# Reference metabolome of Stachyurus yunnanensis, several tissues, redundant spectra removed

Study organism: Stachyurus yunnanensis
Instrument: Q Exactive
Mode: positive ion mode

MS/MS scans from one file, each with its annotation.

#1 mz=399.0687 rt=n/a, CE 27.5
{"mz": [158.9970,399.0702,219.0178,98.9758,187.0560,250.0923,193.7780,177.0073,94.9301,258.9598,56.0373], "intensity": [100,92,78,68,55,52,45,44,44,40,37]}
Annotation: Not annotated.

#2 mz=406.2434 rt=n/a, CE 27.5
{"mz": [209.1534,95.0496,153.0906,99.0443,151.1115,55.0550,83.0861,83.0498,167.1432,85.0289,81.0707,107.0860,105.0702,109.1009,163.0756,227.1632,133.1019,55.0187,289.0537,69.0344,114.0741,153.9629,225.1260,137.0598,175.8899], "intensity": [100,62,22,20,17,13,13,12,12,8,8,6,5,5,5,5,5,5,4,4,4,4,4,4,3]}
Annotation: C19H36NO8+; most likely C19H32O8 as [M+NH4]+. No structure assigned. Estimated probability 0.97.
Assigned peaks: 209.1534: C13H21O2+; 167.1432: C11H19O+; 163.0756: C10H11O2+; 153.0906: C9H13O2+; 151.1115: C10H15O+; 133.1019: C10H13+; 109.1009: C8H13+; 107.0860: C8H11+; 105.0702: C8H9+; 99.0443: C5H7O2+; 95.0496: C6H7O+; 85.0289: C4H5O2+; 83.0861: C6H11+; 83.0498: C5H7O+; 81.0707: C6H9+; 55.0550: C4H7+; 55.0187: C3H3O+

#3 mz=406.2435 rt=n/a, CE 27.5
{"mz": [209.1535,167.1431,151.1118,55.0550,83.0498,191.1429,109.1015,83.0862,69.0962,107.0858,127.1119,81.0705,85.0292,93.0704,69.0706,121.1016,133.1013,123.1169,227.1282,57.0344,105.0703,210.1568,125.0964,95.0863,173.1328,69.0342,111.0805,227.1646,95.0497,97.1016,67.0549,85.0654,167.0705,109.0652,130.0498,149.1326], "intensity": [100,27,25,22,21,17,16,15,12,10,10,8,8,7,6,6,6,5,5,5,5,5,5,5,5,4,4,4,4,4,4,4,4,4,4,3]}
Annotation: C19H36NO8+; most likely C19H32O8 as [M+NH4]+. No structure assigned. Estimated probability 0.97.
Assigned peaks: 227.1646: C13H23O3+; 227.1282: C12H19O4+; 209.1535: C13H21O2+; 191.1429: C13H19O+; 173.1328: C13H17+; 167.1431: C11H19O+; 167.0705: C9H11O3+; 151.1118: C10H15O+; 133.1013: C10H13+; 127.1119: C8H15O+; 125.0964: C8H13O+; 123.1169: C9H15+; 121.1016: C9H13+; 111.0805: C7H11O+; 109.1015: C8H13+; 107.0858: C8H11+; 105.0703: C8H9+; 97.1016: C7H13+; 95.0863: C7H11+; 95.0497: C6H7O+; 93.0704: C7H9+; 85.0654: C5H9O+; 85.0292: C4H5O2+; 83.0862: C6H11+; 83.0498: C5H7O+; 81.0705: C6H9+; 69.0706: C5H9+; 69.0342: C4H5O+; 67.0549: C5H7+; 57.0344: C3H5O+; 55.0550: C4H7+

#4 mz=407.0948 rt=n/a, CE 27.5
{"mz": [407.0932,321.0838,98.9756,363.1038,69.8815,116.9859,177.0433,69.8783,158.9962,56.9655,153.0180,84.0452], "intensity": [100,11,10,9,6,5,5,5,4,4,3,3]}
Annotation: No annotation.

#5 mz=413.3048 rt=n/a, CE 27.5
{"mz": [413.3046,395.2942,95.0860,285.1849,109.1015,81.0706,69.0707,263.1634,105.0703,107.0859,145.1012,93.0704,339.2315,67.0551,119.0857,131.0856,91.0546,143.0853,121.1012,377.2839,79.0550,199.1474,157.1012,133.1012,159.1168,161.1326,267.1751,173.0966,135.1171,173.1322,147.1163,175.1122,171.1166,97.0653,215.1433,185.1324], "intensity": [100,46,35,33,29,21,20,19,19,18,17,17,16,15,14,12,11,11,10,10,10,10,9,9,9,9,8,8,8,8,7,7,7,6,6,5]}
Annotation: The ion is C27H41O3+. Estimated probability 1.00.
Assigned peaks: 413.3046: C27H41O3+ precursor; 395.2942: C27H39O2+ (H2O lost); 377.2839: C27H37O+ (2 H2O lost); 339.2315: C23H31O2+ (C4H10O lost); 285.1849: C19H25O2+; 267.1751: C19H23O+; 215.1433: C15H19O+; 199.1474: C15H19+; 185.1324: C14H17+; 175.1122: C12H15O+; 173.1322: C13H17+; 173.0966: C12H13O+; 171.1166: C13H15+; 161.1326: C12H17+; 159.1168: C12H15+; 157.1012: C12H13+; 147.1163: C11H15+; 145.1012: C11H13+; 143.0853: C11H11+; 135.1171: C10H15+; 133.1012: C10H13+; 131.0856: C10H11+; 121.1012: C9H13+; 119.0857: C9H11+; 109.1015: C8H13+; 107.0859: C8H11+; 105.0703: C8H9+; 97.0653: C6H9O+; 95.0860: C7H11+; 93.0704: C7H9+; 91.0546: C7H7+; 81.0706: C6H9+; 79.0550: C6H7+; 69.0707: C5H9+; 67.0551: C5H7+

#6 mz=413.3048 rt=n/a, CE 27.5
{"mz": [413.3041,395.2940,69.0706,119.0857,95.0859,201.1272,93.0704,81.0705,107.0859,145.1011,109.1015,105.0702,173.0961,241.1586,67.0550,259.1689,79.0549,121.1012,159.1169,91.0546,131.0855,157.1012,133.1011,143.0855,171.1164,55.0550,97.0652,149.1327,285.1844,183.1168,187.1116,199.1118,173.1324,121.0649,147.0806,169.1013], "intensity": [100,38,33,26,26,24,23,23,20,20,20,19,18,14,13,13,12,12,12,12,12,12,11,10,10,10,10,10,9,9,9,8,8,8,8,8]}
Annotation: The ion is C27H41O3+. Estimated probability 1.00.
Assigned peaks: 413.3041: C27H41O3+ precursor; 395.2940: C27H39O2+ (H2O lost); 285.1844: C19H25O2+; 259.1689: C17H23O2+; 241.1586: C17H21O+; 201.1272: C14H17O+; 199.1118: C14H15O+; 187.1116: C13H15O+; 183.1168: C14H15+; 173.1324: C13H17+; 173.0961: C12H13O+; 171.1164: C13H15+; 169.1013: C13H13+; 159.1169: C12H15+; 157.1012: C12H13+; 149.1327: C11H17+; 147.0806: C10H11O+; 145.1011: C11H13+; 143.0855: C11H11+; 133.1011: C10H13+; 131.0855: C10H11+; 121.1012: C9H13+; 121.0649: C8H9O+; 119.0857: C9H11+; 109.1015: C8H13+; 107.0859: C8H11+; 105.0702: C8H9+; 97.0652: C6H9O+; 95.0859: C7H11+; 93.0704: C7H9+; 91.0546: C7H7+; 81.0705: C6H9+; 79.0549: C6H7+; 69.0706: C5H9+; 67.0550: C5H7+; 55.0550: C4H7+

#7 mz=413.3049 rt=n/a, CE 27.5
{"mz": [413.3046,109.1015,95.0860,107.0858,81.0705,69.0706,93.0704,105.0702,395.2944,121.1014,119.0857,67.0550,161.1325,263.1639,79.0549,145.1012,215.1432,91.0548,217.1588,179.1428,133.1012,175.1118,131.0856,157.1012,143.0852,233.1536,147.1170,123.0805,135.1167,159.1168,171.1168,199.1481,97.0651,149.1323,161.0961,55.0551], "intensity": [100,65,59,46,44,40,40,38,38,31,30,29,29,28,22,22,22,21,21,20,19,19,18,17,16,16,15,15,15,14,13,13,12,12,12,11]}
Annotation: The ion is C27H41O3+. Likely class: Steroids and steroid derivatives. Estimated probability 1.00.
Assigned peaks: 413.3046: C27H41O3+ precursor; 395.2944: C27H39O2+ (H2O lost); 263.1639: C16H23O3+; 233.1536: C15H21O2+; 217.1588: C15H21O+; 215.1432: C15H19O+; 199.1481: C15H19+; 179.1428: C12H19O+; 175.1118: C12H15O+; 171.1168: C13H15+; 161.1325: C12H17+; 161.0961: C11H13O+; 159.1168: C12H15+; 157.1012: C12H13+; 149.1323: C11H17+; 147.1170: C11H15+; 145.1012: C11H13+; 143.0852: C11H11+; 135.1167: C10H15+; 133.1012: C10H13+; 131.0856: C10H11+; 123.0805: C8H11O+; 121.1014: C9H13+; 119.0857: C9H11+; 109.1015: C8H13+; 107.0858: C8H11+; 105.0702: C8H9+; 97.0651: C6H9O+; 95.0860: C7H11+; 93.0704: C7H9+; 91.0548: C7H7+; 81.0705: C6H9+; 79.0549: C6H7+; 69.0706: C5H9+; 67.0550: C5H7+; 55.0551: C4H7+

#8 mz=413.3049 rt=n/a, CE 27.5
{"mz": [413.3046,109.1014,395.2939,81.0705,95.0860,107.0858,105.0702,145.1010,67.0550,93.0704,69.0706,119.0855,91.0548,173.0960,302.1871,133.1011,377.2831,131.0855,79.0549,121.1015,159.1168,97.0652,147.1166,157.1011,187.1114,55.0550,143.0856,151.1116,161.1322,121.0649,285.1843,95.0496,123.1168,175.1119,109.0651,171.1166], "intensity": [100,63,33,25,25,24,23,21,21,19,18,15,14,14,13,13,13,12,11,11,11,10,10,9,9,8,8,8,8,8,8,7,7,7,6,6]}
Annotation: The ion is C27H41O3+. Likely class: Steroids and steroid derivatives. Estimated probability 1.00.
Assigned peaks: 413.3046: C27H41O3+ precursor; 395.2939: C27H39O2+ (H2O lost); 377.2831: C27H37O+ (2 H2O lost); 302.1871: C19H26O3+•; 285.1843: C19H25O2+; 187.1114: C13H15O+; 175.1119: C12H15O+; 173.0960: C12H13O+; 171.1166: C13H15+; 161.1322: C12H17+; 159.1168: C12H15+; 157.1011: C12H13+; 151.1116: C10H15O+; 147.1166: C11H15+; 145.1010: C11H13+; 143.0856: C11H11+; 133.1011: C10H13+; 131.0855: C10H11+; 123.1168: C9H15+; 121.1015: C9H13+; 121.0649: C8H9O+; 119.0855: C9H11+; 109.1014: C8H13+; 109.0651: C7H9O+; 107.0858: C8H11+; 105.0702: C8H9+; 97.0652: C6H9O+; 95.0860: C7H11+; 95.0496: C6H7O+; 93.0704: C7H9+; 91.0548: C7H7+; 81.0705: C6H9+; 79.0549: C6H7+; 69.0706: C5H9+; 67.0550: C5H7+; 55.0550: C4H7+

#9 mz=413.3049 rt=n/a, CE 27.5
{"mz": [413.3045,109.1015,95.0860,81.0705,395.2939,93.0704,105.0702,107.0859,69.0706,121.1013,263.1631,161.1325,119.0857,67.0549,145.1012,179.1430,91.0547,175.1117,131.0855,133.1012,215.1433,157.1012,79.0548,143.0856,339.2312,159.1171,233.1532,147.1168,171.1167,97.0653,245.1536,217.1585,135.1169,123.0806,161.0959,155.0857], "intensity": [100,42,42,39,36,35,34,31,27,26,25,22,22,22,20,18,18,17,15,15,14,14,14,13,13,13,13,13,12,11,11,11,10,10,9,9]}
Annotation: The ion is C27H41O3+. Likely class: Steroids and steroid derivatives. Estimated probability 1.00.
Assigned peaks: 413.3045: C27H41O3+ precursor; 395.2939: C27H39O2+ (H2O lost); 339.2312: C23H31O2+ (C4H10O lost); 245.1536: C16H21O2+; 233.1532: C15H21O2+; 217.1585: C15H21O+; 215.1433: C15H19O+; 179.1430: C12H19O+; 175.1117: C12H15O+; 171.1167: C13H15+; 161.1325: C12H17+; 161.0959: C11H13O+; 159.1171: C12H15+; 157.1012: C12H13+; 155.0857: C12H11+; 147.1168: C11H15+; 145.1012: C11H13+; 143.0856: C11H11+; 135.1169: C10H15+; 133.1012: C10H13+; 131.0855: C10H11+; 123.0806: C8H11O+; 121.1013: C9H13+; 119.0857: C9H11+; 109.1015: C8H13+; 107.0859: C8H11+; 105.0702: C8H9+; 97.0653: C6H9O+; 95.0860: C7H11+; 93.0704: C7H9+; 91.0547: C7H7+; 81.0705: C6H9+; 79.0548: C6H7+; 69.0706: C5H9+; 67.0549: C5H7+

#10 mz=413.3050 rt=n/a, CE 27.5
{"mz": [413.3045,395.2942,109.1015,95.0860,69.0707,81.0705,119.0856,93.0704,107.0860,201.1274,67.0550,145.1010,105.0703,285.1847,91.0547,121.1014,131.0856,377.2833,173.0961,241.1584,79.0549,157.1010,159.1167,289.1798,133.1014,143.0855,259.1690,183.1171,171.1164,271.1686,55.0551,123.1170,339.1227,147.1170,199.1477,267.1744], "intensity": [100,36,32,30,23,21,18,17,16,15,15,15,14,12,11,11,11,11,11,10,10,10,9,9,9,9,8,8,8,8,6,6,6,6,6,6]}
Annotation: The ion is C27H41O3+. Estimated probability 1.00.
Assigned peaks: 413.3045: C27H41O3+ precursor; 395.2942: C27H39O2+ (H2O lost); 377.2833: C27H37O+ (2 H2O lost); 289.1798: C18H25O3+; 285.1847: C19H25O2+; 271.1686: C18H23O2+; 267.1744: C19H23O+; 259.1690: C17H23O2+; 241.1584: C17H21O+; 201.1274: C14H17O+; 199.1477: C15H19+; 183.1171: C14H15+; 173.0961: C12H13O+; 171.1164: C13H15+; 159.1167: C12H15+; 157.1010: C12H13+; 147.1170: C11H15+; 145.1010: C11H13+; 143.0855: C11H11+; 133.1014: C10H13+; 131.0856: C10H11+; 123.1170: C9H15+; 121.1014: C9H13+; 119.0856: C9H11+; 109.1015: C8H13+; 107.0860: C8H11+; 105.0703: C8H9+; 95.0860: C7H11+; 93.0704: C7H9+; 91.0547: C7H7+; 81.0705: C6H9+; 79.0549: C6H7+; 69.0707: C5H9+; 67.0550: C5H7+; 55.0551: C4H7+

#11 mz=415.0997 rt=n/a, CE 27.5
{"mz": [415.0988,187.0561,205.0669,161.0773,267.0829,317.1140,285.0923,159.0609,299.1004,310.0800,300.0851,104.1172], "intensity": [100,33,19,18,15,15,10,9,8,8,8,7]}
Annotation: No annotation.

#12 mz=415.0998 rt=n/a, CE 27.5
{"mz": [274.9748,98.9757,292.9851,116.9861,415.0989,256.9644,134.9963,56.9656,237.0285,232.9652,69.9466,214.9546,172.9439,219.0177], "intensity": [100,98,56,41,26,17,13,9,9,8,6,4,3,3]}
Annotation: Unknown.
